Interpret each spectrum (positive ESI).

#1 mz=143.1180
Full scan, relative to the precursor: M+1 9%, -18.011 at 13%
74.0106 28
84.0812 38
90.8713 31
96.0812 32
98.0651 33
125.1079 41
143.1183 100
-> Ion formula C7H15N2O+; adduct and structure open. (p = 0.96). tR 20.7 min. Collision energy 35.
Fragment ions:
84.0812: C5H10N+ (C2H5NO lost)
96.0812: C6H10N+ (CH5NO lost)
125.1079: C7H13N2+ (H2O lost)
143.1183: C7H15N2O+ precursor
Chance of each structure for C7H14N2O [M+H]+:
1-oxido-3-aza-1-azoniabicyclo[3.2.2]nonane, [O-][N+]12CCC(CC1)CNC2: 0.11
OC12CCCNC1CNC2 (in silico): 0.05
OCC1NCC2CNCC21: 0.04
[O-][N+]12CCCNC1CCC2 (in silico): 0.03
other: 0.77

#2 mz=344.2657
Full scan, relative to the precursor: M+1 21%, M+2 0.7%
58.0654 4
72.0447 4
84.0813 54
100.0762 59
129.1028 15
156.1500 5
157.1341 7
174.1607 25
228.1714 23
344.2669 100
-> Formula only (level 4): C16H33N5O3, [M+H]+. tR 19.7 min. Collision energy 35.
Fragment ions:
58.0654: C3H8N+
72.0447: C3H6NO+
84.0813: C5H10N+
100.0762: C5H10NO+
129.1028: C6H13N2O+
156.1500: C8H18N3+
157.1341: C8H17N2O+
174.1607: C8H20N3O+
228.1714: C11H22N3O2+
344.2669: C16H34N5O3+ precursor

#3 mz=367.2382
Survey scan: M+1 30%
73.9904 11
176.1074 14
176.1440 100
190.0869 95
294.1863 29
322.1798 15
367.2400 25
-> Putatively 2-Benzyl-2-dimethylamino-1-(4-morpholinophenyl)-1-butanone (C23H30N2O2, [M+H]+): CCC(Cc1ccccc1)(C(=O)c1ccc(N2CCOCC2)cc1)N(C)C. tR 19.7 min. Collision energy 35.
Fragment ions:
176.1074: C11H14NO+
176.1440: C12H18N+ (piece *C(CC)(Cc1ccccc1)N(C)C)
190.0869: C11H12NO2+ (piece *C(=O)c1ccc(N2CCOCC2)cc1)
294.1863: C20H24NO+ (C3H7NO lost)
367.2400: C23H31N2O2+ precursor

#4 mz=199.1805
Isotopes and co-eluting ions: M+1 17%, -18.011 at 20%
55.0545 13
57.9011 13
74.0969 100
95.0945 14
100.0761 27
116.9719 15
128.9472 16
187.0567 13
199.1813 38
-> Ion C11H23N2O+, likely [M+H]+ of C11H22N2O; structure open. (p = 0.93). tR 20.6 min. Collision energy 35.
Fragment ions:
55.0545: C4H7+
74.0969: C4H12N+
100.0761: C5H10NO+ (C6H13N lost)
199.1813: C11H23N2O+ precursor
Chance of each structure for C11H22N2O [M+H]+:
3-cyclohexyl-1,1-diethylurea, CCN(CC)C(=O)NC1CCCCC1: 0.17
other: 0.83

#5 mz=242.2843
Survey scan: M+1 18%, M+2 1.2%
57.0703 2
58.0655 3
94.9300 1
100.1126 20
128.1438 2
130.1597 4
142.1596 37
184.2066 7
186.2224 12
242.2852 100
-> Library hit: Tetrabutylammonium; C16H36N; [M]+; CCCC[N+](CCCC)(CCCC)CCCC. tR 20.2 min. Collision energy 35.
Fragment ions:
100.1126: C6H14N+
128.1438: C8H18N+
130.1597: C8H20N+
142.1596: C9H20N+
184.2066: C12H26N+ (C4H10 lost)
186.2224: C12H28N+ (C4H8 lost)
242.2852: C16H36N+ precursor

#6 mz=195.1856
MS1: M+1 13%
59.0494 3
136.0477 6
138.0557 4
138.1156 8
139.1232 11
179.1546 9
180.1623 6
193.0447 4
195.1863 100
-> Ion formula C12H23N2+; adduct and structure open. (p = 0.99). tR 19.9 min. Collision energy 35.
Fragment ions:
139.1232: C8H15N2+ (C4H8 lost)
179.1546: C11H19N2+ (CH4 lost)
195.1863: C12H23N2+ precursor

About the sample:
Sample origin: Vibrio cholerae
Instrument: Thermo Fusion Orbitrap
Method: hilic pos
Strain: N16961 background
Material: bacterial cells
Sample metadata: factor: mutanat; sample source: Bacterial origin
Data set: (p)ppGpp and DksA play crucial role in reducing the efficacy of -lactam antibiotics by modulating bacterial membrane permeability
